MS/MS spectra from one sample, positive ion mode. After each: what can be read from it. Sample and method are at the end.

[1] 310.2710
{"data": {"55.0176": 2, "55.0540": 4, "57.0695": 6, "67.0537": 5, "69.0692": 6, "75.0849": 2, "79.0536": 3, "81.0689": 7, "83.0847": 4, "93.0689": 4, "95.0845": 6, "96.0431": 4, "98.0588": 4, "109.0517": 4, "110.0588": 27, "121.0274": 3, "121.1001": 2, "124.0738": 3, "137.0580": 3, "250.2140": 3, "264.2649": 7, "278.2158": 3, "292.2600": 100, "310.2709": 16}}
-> Ion formula C19H36NO2+; adduct and structure open. Confidence 1.00. Retention time: 8.0 min.
Peak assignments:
  55.0540 C4H7+
  57.0695 C4H9+
  67.0537 C5H7+
  69.0692 C5H9+
  81.0689 C6H9+
  93.0689 C7H9+
  95.0845 C7H11+
  98.0588 C5H8NO+
  110.0588 C6H8NO+
  292.2600 C19H34NO+
  310.2709 C19H36NO2+ (precursor)

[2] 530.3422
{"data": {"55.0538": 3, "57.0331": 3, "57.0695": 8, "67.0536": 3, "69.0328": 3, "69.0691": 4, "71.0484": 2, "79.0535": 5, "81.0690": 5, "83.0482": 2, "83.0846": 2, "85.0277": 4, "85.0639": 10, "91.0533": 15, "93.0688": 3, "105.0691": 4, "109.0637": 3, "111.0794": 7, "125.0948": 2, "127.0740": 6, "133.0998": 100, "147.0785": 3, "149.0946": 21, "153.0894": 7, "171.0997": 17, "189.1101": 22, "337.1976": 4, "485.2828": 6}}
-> Ion C31H48NO6+, likely [M+NH4]+ of C31H44O6; structure open. Likely class: Benzene and substituted derivatives. Confidence 0.90. Retention time: 8.2 min.
Peak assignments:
  57.0695 C4H9+
  69.0691 C5H9+
  79.0535 C6H7+
  81.0690 C6H9+
  85.0639 C5H9O+
  91.0533 C7H7+
  111.0794 C7H11O+
  127.0740 C7H11O2+
  133.0998 C10H13+
  149.0946 C10H13O+
  153.0894 C9H13O2+
  171.0997 C9H15O3+
  189.1101 C9H17O4+
  337.1976 C19H29O5+

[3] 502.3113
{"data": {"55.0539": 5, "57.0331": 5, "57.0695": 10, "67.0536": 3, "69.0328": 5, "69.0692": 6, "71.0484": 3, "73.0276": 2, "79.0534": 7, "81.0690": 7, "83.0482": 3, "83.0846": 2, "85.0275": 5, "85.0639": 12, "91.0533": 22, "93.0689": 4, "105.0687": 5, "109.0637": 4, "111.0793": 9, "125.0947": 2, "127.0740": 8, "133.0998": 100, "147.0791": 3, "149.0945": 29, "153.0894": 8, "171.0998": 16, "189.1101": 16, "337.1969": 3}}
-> Level 3: C29H40O6 | [M+NH4]+ | CCCc1ccc(C2OC(C(O)CO)C3OC(c4ccc(CCC)cc4)OC(CCC)C3O2)cc1 or isomer. Class: Benzene and substituted derivatives. Retention time: 8.1 min.
Peak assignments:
  79.0534 C6H7+
  85.0639 C5H9O+
  91.0533 C7H7+
  105.0687 C8H9+
  109.0637 C7H9O+
  133.0998 C10H13+
  147.0791 C10H11O+
  149.0945 C10H13O+
  153.0894 C9H13O2+
  171.0998 C9H15O3+
  189.1101 C9H17O4+

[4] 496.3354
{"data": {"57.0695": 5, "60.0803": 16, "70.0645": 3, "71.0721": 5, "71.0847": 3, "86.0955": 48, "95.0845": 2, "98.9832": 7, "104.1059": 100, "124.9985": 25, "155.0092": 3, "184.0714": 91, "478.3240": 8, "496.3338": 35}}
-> [M]+ of LPC 16:0, C24H51NO7P; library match, given at the level the spectrum supports. Branching and the place of the chain on the backbone are not determined. (lysophosphatidylcholine). Retention time: 8.0 min.
Peak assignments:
  57.0695 C4H9+
  60.0803 C3H10N+
  71.0847 C5H11+
  86.0955 C5H12N+
  95.0845 C7H11+
  98.9832 H4O4P+
  104.1059 C5H14NO+
  124.9985 C2H6O4P+
  184.0714 C5H15NO4P+
  478.3240 C24H49NO6P+
  496.3338 C24H51NO7P+ (precursor)

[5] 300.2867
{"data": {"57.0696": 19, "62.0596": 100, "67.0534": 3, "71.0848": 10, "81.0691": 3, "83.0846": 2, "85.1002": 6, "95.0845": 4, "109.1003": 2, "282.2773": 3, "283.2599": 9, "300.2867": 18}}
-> Putatively Palmitoylethanolamide (C18H37NO2, [M+H]+): CCCCCCCCCCCCCCCC(=O)NCCO Chain, branch and double-bond positions are not determined. Compound class: Organic acids and derivatives / Carboximidic acids and derivatives. Retention time: 8.2 min.
Peak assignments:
  57.0696 C4H9+
  62.0596 C2H8NO+
  67.0534 C5H7+
  71.0848 C5H11+
  81.0691 C6H9+
  83.0846 C6H11+
  85.1002 C6H13+
  95.0845 C7H11+
  109.1003 C8H13+
  282.2773 C18H36NO+
  283.2599 C18H35O2+
  300.2867 C18H38NO2+ (precursor)

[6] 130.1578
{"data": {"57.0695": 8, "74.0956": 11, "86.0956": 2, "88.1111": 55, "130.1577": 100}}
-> Ion formula C8H20N+; adduct and structure open. Likely class: Organonitrogen compounds. Confidence 1.00. Retention time: 8.1 min.
Peak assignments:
  57.0695 C4H9+
  74.0956 C4H12N+
  88.1111 C5H14N+
  130.1577 C8H20N+ (precursor)

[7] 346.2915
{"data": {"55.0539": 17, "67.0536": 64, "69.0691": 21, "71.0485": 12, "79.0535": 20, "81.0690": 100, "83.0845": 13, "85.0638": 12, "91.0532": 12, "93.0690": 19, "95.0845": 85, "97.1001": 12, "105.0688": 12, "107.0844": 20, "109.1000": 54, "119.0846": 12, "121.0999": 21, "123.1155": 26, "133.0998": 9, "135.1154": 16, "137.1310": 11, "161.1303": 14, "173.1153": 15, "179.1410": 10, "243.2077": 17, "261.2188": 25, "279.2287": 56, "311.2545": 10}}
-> Ion C19H40NO4+, likely [M+NH4]+ of C19H36O4; structure open. Confidence 0.94. Retention time: 7.9 min.
Peak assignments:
  55.0539 C4H7+
  67.0536 C5H7+
  69.0691 C5H9+
  71.0485 C4H7O+
  79.0535 C6H7+
  81.0690 C6H9+
  83.0845 C6H11+
  85.0638 C5H9O+
  91.0532 C7H7+
  93.0690 C7H9+
  95.0845 C7H11+
  97.1001 C7H13+
  105.0688 C8H9+
  107.0844 C8H11+
  109.1000 C8H13+
  119.0846 C9H11+
  121.0999 C9H13+
  123.1155 C9H15+
  133.0998 C10H13+
  135.1154 C10H15+
  137.1310 C10H17+
  173.1153 C9H17O3+
  179.1410 C12H19O+
  261.2188 C18H29O+
  279.2287 C18H31O2+
  311.2545 C19H35O3+

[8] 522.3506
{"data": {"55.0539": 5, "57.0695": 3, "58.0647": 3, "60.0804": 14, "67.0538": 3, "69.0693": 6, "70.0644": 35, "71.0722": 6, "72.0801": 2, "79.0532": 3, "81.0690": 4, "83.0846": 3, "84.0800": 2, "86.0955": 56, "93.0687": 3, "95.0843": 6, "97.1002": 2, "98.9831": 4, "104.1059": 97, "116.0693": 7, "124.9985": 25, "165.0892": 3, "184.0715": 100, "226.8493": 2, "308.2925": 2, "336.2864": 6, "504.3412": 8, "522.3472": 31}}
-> Ion formula C26H53NO7P+; adduct and structure open. Likely class: Glycerophospholipids. Confidence 1.00. Retention time: 8.2 min.
Peak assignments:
  55.0539 C4H7+
  60.0804 C3H10N+
  69.0693 C5H9+
  70.0644 C4H8N+
  81.0690 C6H9+
  86.0955 C5H12N+
  95.0843 C7H11+
  104.1059 C5H14NO+
  116.0693 C5H10NO2+
  124.9985 C2H6O4P+
  184.0715 C5H15NO4P+
  336.2864 C21H38NO2+
  504.3412 C26H51NO6P+

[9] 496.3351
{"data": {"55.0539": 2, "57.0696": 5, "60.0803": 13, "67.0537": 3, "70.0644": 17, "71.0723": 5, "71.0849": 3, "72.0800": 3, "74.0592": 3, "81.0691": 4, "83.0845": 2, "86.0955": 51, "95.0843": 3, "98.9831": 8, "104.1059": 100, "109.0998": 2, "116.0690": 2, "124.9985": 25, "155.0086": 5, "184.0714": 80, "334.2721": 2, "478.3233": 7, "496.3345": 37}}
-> LPC 16:0, C24H51NO7P, [M]+ (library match). The spectrum gives chain length, not branching or attachment site. (lysophosphatidylcholine). Retention time: 8.2 min.
Peak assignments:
  57.0696 C4H9+
  60.0803 C3H10N+
  67.0537 C5H7+
  71.0849 C5H11+
  81.0691 C6H9+
  83.0845 C6H11+
  86.0955 C5H12N+
  95.0843 C7H11+
  98.9831 H4O4P+
  104.1059 C5H14NO+
  124.9985 C2H6O4P+
  184.0714 C5H15NO4P+
  496.3345 C24H51NO7P+ (precursor)

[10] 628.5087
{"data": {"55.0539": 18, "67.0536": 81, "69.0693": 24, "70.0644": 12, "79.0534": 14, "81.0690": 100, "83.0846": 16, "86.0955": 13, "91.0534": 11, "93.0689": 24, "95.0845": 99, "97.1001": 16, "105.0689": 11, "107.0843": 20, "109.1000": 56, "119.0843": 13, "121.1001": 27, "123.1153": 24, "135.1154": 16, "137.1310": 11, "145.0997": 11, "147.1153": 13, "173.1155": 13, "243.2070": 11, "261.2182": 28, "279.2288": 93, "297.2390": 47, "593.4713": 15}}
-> Ion C36H70NO7+, likely [M+NH4]+ of C36H66O7; structure open. Confidence 0.95. Retention time: 8.1 min.
Peak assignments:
  55.0539 C4H7+
  67.0536 C5H7+
  69.0693 C5H9+
  79.0534 C6H7+
  81.0690 C6H9+
  83.0846 C6H11+
  91.0534 C7H7+
  93.0689 C7H9+
  95.0845 C7H11+
  97.1001 C7H13+
  105.0689 C8H9+
  107.0843 C8H11+
  109.1000 C8H13+
  119.0843 C9H11+
  121.1001 C9H13+
  123.1153 C9H15+
  135.1154 C10H15+
  137.1310 C10H17+
  145.0997 C11H13+
  147.1153 C11H15+
  173.1155 C9H17O3+
  261.2182 C18H29O+
  279.2288 C18H31O2+
  297.2390 C18H33O3+
  593.4713 C36H65O6+

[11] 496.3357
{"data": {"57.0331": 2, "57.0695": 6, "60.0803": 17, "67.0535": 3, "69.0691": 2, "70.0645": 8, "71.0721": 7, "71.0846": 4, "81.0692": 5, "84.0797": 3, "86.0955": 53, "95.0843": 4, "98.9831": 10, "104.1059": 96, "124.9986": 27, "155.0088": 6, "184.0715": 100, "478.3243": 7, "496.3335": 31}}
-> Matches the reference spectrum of LPC 16:0: C24H51NO7P, ion [M]+. Class: lysophosphatidylcholine. Retention time: 7.9 min.
Peak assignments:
  57.0331 C3H5O+
  57.0695 C4H9+
  60.0803 C3H10N+
  67.0535 C5H7+
  71.0846 C5H11+
  81.0692 C6H9+
  86.0955 C5H12N+
  95.0843 C7H11+
  98.9831 H4O4P+
  104.1059 C5H14NO+
  124.9986 C2H6O4P+
  184.0715 C5H15NO4P+
  478.3243 C24H49NO6P+

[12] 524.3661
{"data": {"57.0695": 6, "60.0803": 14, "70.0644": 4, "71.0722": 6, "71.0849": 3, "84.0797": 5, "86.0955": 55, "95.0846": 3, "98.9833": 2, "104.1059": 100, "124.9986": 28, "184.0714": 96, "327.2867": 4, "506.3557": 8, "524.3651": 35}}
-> Lipid LPC 18:0 (C26H55NO7P, [M]+), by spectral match. (lysophosphatidylcholine). Retention time: 8.1 min.
Peak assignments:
  60.0803 C3H10N+
  86.0955 C5H12N+
  104.1059 C5H14NO+
  124.9986 C2H6O4P+
  184.0714 C5H15NO4P+
  524.3651 C26H55NO7P+ (precursor)

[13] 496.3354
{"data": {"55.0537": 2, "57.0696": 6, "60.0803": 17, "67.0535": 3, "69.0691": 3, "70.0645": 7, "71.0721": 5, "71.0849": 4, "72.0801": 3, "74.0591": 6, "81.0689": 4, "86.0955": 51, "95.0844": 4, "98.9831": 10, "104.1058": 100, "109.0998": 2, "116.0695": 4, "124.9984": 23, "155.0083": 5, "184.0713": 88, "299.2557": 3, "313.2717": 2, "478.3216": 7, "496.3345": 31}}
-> Lipid LPC 16:0 (C24H51NO7P, [M]+), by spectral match. (lysophosphatidylcholine). Retention time: 8.1 min.
Peak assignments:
  57.0696 C4H9+
  60.0803 C3H10N+
  67.0535 C5H7+
  71.0849 C5H11+
  81.0689 C6H9+
  86.0955 C5H12N+
  95.0844 C7H11+
  98.9831 H4O4P+
  104.1058 C5H14NO+
  124.9984 C2H6O4P+
  184.0713 C5H15NO4P+
  313.2717 C19H37O3+
  496.3345 C24H51NO7P+ (precursor)

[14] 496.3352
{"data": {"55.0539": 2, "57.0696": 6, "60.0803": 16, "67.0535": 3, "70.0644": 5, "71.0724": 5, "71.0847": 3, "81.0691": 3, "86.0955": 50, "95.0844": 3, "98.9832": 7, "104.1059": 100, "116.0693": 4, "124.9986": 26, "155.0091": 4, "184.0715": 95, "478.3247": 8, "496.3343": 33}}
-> Lipid LPC 16:0 (C24H51NO7P, [M]+), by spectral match. The spectrum gives chain length, not branching or attachment site. Compound class: lysophosphatidylcholine. Retention time: 8.1 min.
Peak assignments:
  57.0696 C4H9+
  60.0803 C3H10N+
  67.0535 C5H7+
  71.0847 C5H11+
  81.0691 C6H9+
  86.0955 C5H12N+
  95.0844 C7H11+
  98.9832 H4O4P+
  104.1059 C5H14NO+
  124.9986 C2H6O4P+
  184.0715 C5H15NO4P+
  478.3247 C24H49NO6P+
  496.3343 C24H51NO7P+ (precursor)

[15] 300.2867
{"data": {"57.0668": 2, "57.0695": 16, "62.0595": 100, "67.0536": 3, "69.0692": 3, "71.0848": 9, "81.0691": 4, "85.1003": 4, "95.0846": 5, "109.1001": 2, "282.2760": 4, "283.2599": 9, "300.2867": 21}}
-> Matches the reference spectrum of Palmitoylethanolamide. Formula C18H37NO2, ion [M+H]+, structure CCCCCCCCCCCCCCCC(=O)NCCO. Lipid shorthand: NAE 16:0. Chain, branch and double-bond positions are not determined. Belongs to Organic acids and derivatives / Carboximidic acids and derivatives. Retention time: 8.3 min.
Peak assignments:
  57.0695 C4H9+
  62.0595 C2H8NO+
  67.0536 C5H7+
  69.0692 C5H9+
  71.0848 C5H11+
  81.0691 C6H9+
  85.1003 C6H13+
  95.0846 C7H11+
  109.1001 C8H13+
  282.2760 C18H36NO+
  283.2599 C18H35O2+
  300.2867 C18H38NO2+ (precursor)

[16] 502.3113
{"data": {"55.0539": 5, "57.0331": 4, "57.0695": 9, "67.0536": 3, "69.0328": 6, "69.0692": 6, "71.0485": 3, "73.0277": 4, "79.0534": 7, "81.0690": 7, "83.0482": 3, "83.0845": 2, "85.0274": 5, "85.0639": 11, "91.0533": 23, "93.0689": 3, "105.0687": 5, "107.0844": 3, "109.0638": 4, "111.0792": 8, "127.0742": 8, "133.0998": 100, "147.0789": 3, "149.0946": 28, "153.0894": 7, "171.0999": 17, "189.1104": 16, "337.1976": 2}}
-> Level 3: C29H40O6 | [M+NH4]+ | C(C)CC1OC(c2ccc(CCC)cc2)OC2C(C(O)CO)OC(c3ccc(CCC)cc3)OC12 or isomer. Class: Benzenoids / Benzene and substituted derivatives. Retention time: 8.2 min.
Peak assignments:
  79.0534 C6H7+
  85.0639 C5H9O+
  91.0533 C7H7+
  105.0687 C8H9+
  109.0638 C7H9O+
  133.0998 C10H13+
  147.0789 C10H11O+
  149.0946 C10H13O+
  153.0894 C9H13O2+
  171.0999 C9H15O3+
  189.1104 C9H17O4+

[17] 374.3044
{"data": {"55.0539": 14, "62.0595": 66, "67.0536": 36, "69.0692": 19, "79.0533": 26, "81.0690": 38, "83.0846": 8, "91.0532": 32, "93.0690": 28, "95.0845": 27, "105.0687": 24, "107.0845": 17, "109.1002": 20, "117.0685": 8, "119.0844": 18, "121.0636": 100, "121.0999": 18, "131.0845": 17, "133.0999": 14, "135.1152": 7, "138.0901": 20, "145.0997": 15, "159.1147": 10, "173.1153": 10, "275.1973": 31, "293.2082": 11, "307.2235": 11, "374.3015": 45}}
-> Level 3: NAE 22:5 | C24H39NO2 | [M+H]+. The chain is known only by its carbons and double bonds. Retention time: 8.2 min.
Peak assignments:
  55.0539 C4H7+
  62.0595 C2H8NO+
  67.0536 C5H7+
  69.0692 C5H9+
  79.0533 C6H7+
  81.0690 C6H9+
  83.0846 C6H11+
  91.0532 C7H7+
  93.0690 C7H9+
  95.0845 C7H11+
  105.0687 C8H9+
  107.0845 C8H11+
  109.1002 C8H13+
  117.0685 C9H9+
  119.0844 C9H11+
  121.0636 C8H9O+
  121.0999 C9H13+
  131.0845 C10H11+
  133.0999 C10H13+
  135.1152 C10H15+
  138.0901 C8H12NO+
  145.0997 C11H13+
  275.1973 C18H27O2+
  374.3015 C24H40NO2+ (precursor)

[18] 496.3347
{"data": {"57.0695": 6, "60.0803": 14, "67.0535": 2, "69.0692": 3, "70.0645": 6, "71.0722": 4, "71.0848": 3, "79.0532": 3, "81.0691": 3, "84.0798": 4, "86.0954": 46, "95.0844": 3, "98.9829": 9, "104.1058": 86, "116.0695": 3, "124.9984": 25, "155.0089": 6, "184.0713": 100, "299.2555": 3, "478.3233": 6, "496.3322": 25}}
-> Ion formula C24H51NO7P+; adduct and structure open. Likely class: Glycerophospholipids. Confidence 1.00. Retention time: 7.9 min.
Peak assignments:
  57.0695 C4H9+
  60.0803 C3H10N+
  70.0645 C4H8N+
  86.0954 C5H12N+
  98.9829 H4O4P+
  104.1058 C5H14NO+
  124.9984 C2H6O4P+
  155.0089 C3H8O5P+
  184.0713 C5H15NO4P+

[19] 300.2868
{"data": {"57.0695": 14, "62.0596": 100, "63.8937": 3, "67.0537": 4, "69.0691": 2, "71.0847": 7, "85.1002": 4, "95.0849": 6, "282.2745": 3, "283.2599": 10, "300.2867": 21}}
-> Neutral formula C18H37NO2 ([M+H]+); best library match Palmitoylethanolamide, SMILES CCCCCCCCCCCCCCCC(=O)NCCO. The spectrum does not place double bonds or branches. (Organic acids and derivatives > Carboximidic acids and derivatives). Retention time: 8.3 min.
Peak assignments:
  57.0695 C4H9+
  62.0596 C2H8NO+
  67.0537 C5H7+
  69.0691 C5H9+
  71.0847 C5H11+
  85.1002 C6H13+
  95.0849 C7H11+
  283.2599 C18H35O2+
  300.2867 C18H38NO2+ (precursor)

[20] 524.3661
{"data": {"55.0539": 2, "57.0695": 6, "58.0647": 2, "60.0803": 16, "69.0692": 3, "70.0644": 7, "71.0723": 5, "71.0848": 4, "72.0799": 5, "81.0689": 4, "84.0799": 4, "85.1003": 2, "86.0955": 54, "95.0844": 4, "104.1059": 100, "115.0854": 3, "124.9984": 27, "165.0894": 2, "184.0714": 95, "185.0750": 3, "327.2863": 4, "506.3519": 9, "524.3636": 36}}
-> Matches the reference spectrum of LPC 18:0: C26H55NO7P, ion [M]+. The spectrum gives chain length, not branching or attachment site. Class: lysophosphatidylcholine. Retention time: 8.2 min.
Peak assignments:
  60.0803 C3H10N+
  86.0955 C5H12N+
  104.1059 C5H14NO+
  124.9984 C2H6O4P+
  184.0714 C5H15NO4P+

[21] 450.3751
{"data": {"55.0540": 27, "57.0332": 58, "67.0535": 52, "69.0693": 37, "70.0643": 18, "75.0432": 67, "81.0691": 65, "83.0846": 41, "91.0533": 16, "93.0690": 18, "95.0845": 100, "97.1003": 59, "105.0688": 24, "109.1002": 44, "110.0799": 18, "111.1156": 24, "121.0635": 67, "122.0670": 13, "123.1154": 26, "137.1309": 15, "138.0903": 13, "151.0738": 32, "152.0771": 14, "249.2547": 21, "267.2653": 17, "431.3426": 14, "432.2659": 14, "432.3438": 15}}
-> Ion C24H52NO6+, likely [M+NH4]+ of C24H48O6; structure open. Confidence 0.93. Retention time: 8.2 min.
Peak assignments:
  55.0540 C4H7+
  57.0332 C3H5O+
  67.0535 C5H7+
  69.0693 C5H9+
  75.0432 C3H7O2+
  81.0691 C6H9+
  83.0846 C6H11+
  91.0533 C7H7+
  93.0690 C7H9+
  95.0845 C7H11+
  97.1003 C7H13+
  105.0688 C8H9+
  109.1002 C8H13+
  111.1156 C8H15+
  121.0635 C8H9O+
  123.1154 C9H15+
  137.1309 C10H17+
  151.0738 C9H11O2+

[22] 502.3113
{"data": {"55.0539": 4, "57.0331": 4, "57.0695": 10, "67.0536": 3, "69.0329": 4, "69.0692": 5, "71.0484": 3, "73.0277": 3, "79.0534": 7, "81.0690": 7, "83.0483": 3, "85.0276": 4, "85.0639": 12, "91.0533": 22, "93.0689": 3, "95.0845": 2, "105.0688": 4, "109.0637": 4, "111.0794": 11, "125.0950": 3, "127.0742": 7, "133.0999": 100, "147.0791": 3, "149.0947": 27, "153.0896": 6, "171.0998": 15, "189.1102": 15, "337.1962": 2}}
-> [M+NH4]+ of C29H40O6; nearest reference c1(C2OC(C(O)CO)C3OC(c4ccc(CCC)cc4)OC(CCC)C3O2)ccc(CCC)cc1, or a close isomer. (Benzenoids > Benzene and substituted derivatives). Retention time: 8.3 min.
Peak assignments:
  79.0534 C6H7+
  85.0639 C5H9O+
  91.0533 C7H7+
  105.0688 C8H9+
  109.0637 C7H9O+
  133.0999 C10H13+
  147.0791 C10H11O+
  149.0947 C10H13O+
  153.0896 C9H13O2+
  171.0998 C9H15O3+
  189.1102 C9H17O4+

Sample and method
Organism: Mus musculus
MS platform: Q Exactive
Method: Q Exactive
Material: feces
Strain: C57BL/6J
Project: Hyperglycemic Gut Antibiotic Resilience
